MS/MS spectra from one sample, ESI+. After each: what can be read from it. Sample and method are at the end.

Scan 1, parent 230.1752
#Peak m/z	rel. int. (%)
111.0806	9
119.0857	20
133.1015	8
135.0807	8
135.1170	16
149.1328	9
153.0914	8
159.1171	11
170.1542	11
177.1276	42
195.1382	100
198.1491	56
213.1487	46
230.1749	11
Assigned ions: 213.1487 C12H21O3+, 198.1491 C11H20NO2+, 195.1382 C12H19O2+, 177.1276 C12H17O+. Ion formula C12H24NO3+; adduct and structure open. Retention 929 s.

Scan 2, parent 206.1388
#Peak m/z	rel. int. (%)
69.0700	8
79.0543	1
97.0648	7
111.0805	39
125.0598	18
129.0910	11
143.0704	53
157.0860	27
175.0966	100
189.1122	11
Assigned ions: 175.0966 C8H15O4+, 143.0704 C7H11O3+, 111.0805 C7H11O+. Ion formula C9H20NO4+; adduct and structure open. Retention 930 s.

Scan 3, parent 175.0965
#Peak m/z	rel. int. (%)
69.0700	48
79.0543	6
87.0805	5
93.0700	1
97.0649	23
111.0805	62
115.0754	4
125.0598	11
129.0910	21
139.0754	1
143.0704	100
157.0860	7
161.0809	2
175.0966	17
Peaks explained: 143.0704 C7H11O3+, 111.0805 C7H11O+, 97.0649 C6H9O+, 69.0700 C5H9+. Ion formula C8H15O4+; adduct and structure open. Possibly an in-source product of scan 2. Retention 928 s.

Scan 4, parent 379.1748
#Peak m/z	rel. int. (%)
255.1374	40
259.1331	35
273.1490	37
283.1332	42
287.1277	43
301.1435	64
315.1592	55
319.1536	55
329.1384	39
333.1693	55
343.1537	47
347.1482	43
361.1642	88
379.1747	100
Ion C20H27O7+, likely [M+H]+ of C20H26O7; structure open. Retention 934 s.

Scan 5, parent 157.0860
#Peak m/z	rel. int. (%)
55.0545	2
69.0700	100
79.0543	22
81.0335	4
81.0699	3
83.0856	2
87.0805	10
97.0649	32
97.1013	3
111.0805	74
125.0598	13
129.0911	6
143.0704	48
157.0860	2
Peaks explained: 111.0805 C7H11O+, 69.0700 C5H9+. Ion formula C8H13O3+; adduct and structure open. May be an in-source fragment of scan 2. Retention 930 s.

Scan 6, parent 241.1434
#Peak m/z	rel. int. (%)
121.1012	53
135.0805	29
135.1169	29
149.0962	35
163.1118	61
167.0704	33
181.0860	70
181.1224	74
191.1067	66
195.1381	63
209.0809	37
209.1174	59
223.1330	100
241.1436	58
Ion formula C13H21O4+; adduct and structure open. Retention 931 s.

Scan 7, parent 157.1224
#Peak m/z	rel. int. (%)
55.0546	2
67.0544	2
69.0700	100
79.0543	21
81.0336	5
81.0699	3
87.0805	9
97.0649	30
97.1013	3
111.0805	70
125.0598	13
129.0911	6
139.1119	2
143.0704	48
Peaks explained: 111.0805 C7H11O+, 69.0700 C5H9+. Ion C9H17O2+, likely [M+H]+ of C9H16O2; structure open. Retention 930 s.

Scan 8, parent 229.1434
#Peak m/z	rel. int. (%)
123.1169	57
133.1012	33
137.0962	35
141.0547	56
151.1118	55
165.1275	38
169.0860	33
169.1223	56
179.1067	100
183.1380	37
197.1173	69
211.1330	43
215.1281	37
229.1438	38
Ion formula C12H21O4+; adduct and structure open. Another ion of the same compound would help confirm this. Retention 933 s.

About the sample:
Source given for the study: environmental samples
Extract: PPL solid-phase extraction
Method: laboratory 24
Material: algae extract 5% in marine DOM
Study: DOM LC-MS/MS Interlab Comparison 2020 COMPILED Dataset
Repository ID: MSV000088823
